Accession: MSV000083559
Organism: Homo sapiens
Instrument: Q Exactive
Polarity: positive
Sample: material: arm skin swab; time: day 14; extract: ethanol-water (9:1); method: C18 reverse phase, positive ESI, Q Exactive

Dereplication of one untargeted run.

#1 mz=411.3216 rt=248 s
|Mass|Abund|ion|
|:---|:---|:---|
|70.0655|495|C4H8N+|
|112.0758|999|C6H10NO+|
|113.0791|59||
|115.0867|92|C5H11N2O+|
|129.1023|111|C6H13N2O+|
|175.1080|632|C7H15N2O3+|
|176.1118|45||
Call: Level 3: related to the [M+H]+ ion of a known compound, CCCCCCCCCCCCCCCC(=O)NCCCC(NC(C)=O)C(=O)O, with -H2 (-2.0157 Da). Ion C23H43N2O4+, neutral C23H42N2O4. Suggests two fewer hydrogens (one more ring or double bond).

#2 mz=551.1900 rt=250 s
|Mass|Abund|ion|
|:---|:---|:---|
|89.0599|51|C4H9O2+|
|105.0337|211|C7H5O+|
|149.0600|999|C9H9O2+|
|150.0633|117||
|163.0756|73|C10H11O2+|
|164.0788|46||
|193.0862|143|C11H13O3+|
Call: Composition C30H31O10+; not identified further. Class: Benzene and substituted derivatives.

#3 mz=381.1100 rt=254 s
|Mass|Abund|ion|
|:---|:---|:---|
|57.0705|372|C4H9+|
|67.0547|334|C5H7+|
|71.0496|283|C4H7O+|
|71.0859|512|C5H11+|
|81.0702|607|C6H9+|
|83.0859|227|C6H11+|
|85.1014|157|C6H13+|
|89.0599|353||
|93.0700|277|C7H9+|
|95.0855|567|C7H11+|
|99.0805|402|C6H11O+|
|107.0858|415|C8H11+|
|109.1013|484|C8H13+|
|111.0806|240|C7H11O+|
|121.1014|155||
|125.0966|280||
|127.1119|339|C8H15O+|
|133.1015|394|C10H13+|
|135.1172|374|C10H15+|
|145.1014|268|C11H13+|
|159.1171|158|C12H15+|
|381.1107|999|C20H22KO5+ (precursor)|
Call: Best formula C20H22O5 as [M+K]+; not identified further.

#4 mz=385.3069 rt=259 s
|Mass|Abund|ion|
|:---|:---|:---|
|57.0704|61||
|71.0859|50||
|81.0701|49|C6H9+|
|83.0606|142|C4H7N2+|
|84.0446|230|C4H6NO+|
|95.0857|56|C7H11+|
|101.0711|89|C4H9N2O+|
|109.1015|40|C8H13+|
|129.0661|409|C5H9N2O2+|
|130.0501|999|C5H8NO3+|
|131.0535|43||
|147.0767|341|C5H11N2O3+|
|256.2639|80|C16H34NO+|
Call: [M+H]+, C21H40N2O4, CCCCCCCCCCCCCCCC(=O)NC(CCC(N)=O)C(=O)O, Gln-C16:0 [level 2] Branching and double-bond position are not determined by this spectrum.

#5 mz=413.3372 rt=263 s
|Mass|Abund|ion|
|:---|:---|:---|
|57.0705|41|C4H9+|
|70.0656|540|C4H8N+|
|71.0860|47|C5H11+|
|81.0701|46|C6H9+|
|95.0857|53|C7H11+|
|112.0759|999|C6H10NO+|
|113.0792|61||
|115.0868|96|C5H11N2O+|
|129.1025|115|C6H13N2O+|
|175.1081|605|C7H15N2O3+|
|176.1118|49||
Call: C23H45N2O4+; most likely C23H44N2O4 as [M+H]+. No structure assigned. Class: Carboxylic acids and derivatives.
Candidates for C23H44N2O4 [M+H]+, with the chance of each: 30% CCCCCCCCCCCCCCCC(=O)NCCCC(NC(C)=O)C(=O)O | 6% CCCCCCCCCCCCCCCC(=O)NC(CCCNC(C)=O)C(=O)O (in silico) | 64% something else

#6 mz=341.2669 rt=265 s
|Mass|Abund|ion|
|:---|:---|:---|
|55.0548|11|C4H7+|
|57.0705|14|C4H9+|
|67.0546|20|C5H7+|
|69.0703|28|C5H9+|
|71.0860|17|C5H11+|
|81.0701|41|C6H9+|
|83.0858|28|C6H11+|
|93.0699|19|C7H9+|
|95.0857|46|C7H11+|
|97.1014|23|C7H13+|
|107.0857|16|C8H11+|
|109.1014|28|C8H13+|
|111.1171|11|C8H15+|
|121.1013|38||
|123.1169|11|C9H15+|
|135.1171|29|C10H15+|
|149.1328|14|C11H17+|
|247.2420|20|C18H31+ (C2H6O4 lost)|
|265.2526|17|C18H33O+ (C2H4O3 lost)|
|279.2314|13|C18H31O2+ (C2H6O2 lost)|
|305.2479|12|C20H33O2+ (2 H2O lost)|
|341.2667|999|C20H37O4+ (precursor)|
Call: Composition C20H37O4+; not identified further.

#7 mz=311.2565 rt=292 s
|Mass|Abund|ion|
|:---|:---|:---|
|55.0547|65|C4H7+|
|57.0704|148|C4H9+|
|67.0547|47|C5H7+|
|69.0703|138|C5H9+|
|71.0859|137|C5H11+|
|81.0701|110|C6H9+|
|83.0494|55|C5H7O+|
|83.0858|126|C6H11+|
|85.1014|70|C6H13+|
|93.0699|47|C7H9+|
|95.0856|118|C7H11+|
|97.1014|98|C7H13+|
|107.0856|71|C8H11+|
|109.1014|75|C8H13+|
|121.1011|77||
|123.1168|40|C9H15+|
|125.0960|37||
|135.1171|82|C10H15+|
|149.1330|50|C11H17+|
|270.3145|45||
|275.2733|36||
|311.2553|999|C19H35O3+ (precursor)|
Call: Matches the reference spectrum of MG 16:1: C19H36O4, ion [M+H-H2O]+. (monoacylglycerol)

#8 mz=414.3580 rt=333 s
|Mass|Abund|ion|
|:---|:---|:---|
|57.0706|60|C4H9+|
|69.0702|51|C5H9+|
|71.0862|58|C5H11+|
|81.0702|235|C6H9+|
|83.0856|68|C6H11+|
|85.1015|52|C6H13+|
|87.0442|56|C4H7O2+|
|95.0857|339|C7H11+|
|97.0651|350|C6H9O+|
|107.0859|77|C8H11+|
|109.1014|141|C8H13+|
|116.0531|59||
|119.0857|999|C9H11+|
|121.0653|276|C8H9O+|
|123.0807|405||
|123.1172|143|C9H15+|
|135.1173|49|C10H15+|
|141.0910|504|C8H13O2+|
|157.1019|53|C12H13+|
|161.0966|48|C11H13O+|
|351.3277|140|C23H43O2+ (CH5NO2 lost)|
|397.3480|53||
Call: C24H48NO4+; most likely C24H44O4 as [M+NH4]+. No structure assigned.

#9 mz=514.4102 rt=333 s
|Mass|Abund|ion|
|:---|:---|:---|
|57.0704|79|C4H9+|
|71.0859|141|C5H11+|
|81.0702|518|C6H9+|
|83.0492|78|C5H7O+|
|83.0856|154|C6H11+|
|89.0597|150||
|95.0856|190|C7H11+|
|99.0438|78|C5H7O2+|
|101.0597|174|C5H9O2+|
|109.1011|171|C8H13+|
|121.1013|150||
|125.0599|75|C7H9O2+|
|133.1017|67|C10H13+|
|149.0963|319|C10H13O+|
|163.1116|199|C11H15O+|
|167.1071|407|C10H15O2+|
|191.1067|278|C12H15O2+|
|195.1016|87|C11H15O3+|
|209.1176|999|C12H17O3+|
|227.1280|85|C12H19O4+|
|479.3743|379|C29H51O5+ (H2O + NH3 lost)|
|480.3766|140||
Call: C29H56NO6+; most likely C29H52O6 as [M+NH4]+. No structure assigned.

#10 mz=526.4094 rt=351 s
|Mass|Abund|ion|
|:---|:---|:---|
|57.0704|407|C4H9+|
|69.0702|129|C5H9+|
|71.0859|426|C5H11+|
|81.0701|538|C6H9+|
|83.0858|244|C6H11+|
|85.1013|283|C6H13+|
|89.0599|473||
|95.0856|707|C7H11+|
|97.1013|133|C7H13+|
|99.0441|311|C5H7O2+|
|101.0598|120|C5H9O2+|
|109.1014|357|C8H13+|
|123.0808|108||
|127.0754|143|C7H11O2+|
|133.0862|327||
|147.0808|109|C10H11O+|
|165.0911|437|C10H13O2+|
|179.1070|252|C11H15O2+|
|189.0921|140|C12H13O2+|
|207.1021|999|C12H15O3+|
|225.1125|274|C12H17O4+|
|267.2692|271|C18H35O+|
Call: C30H56NO6+; most likely C30H52O6 as [M+NH4]+. No structure assigned.
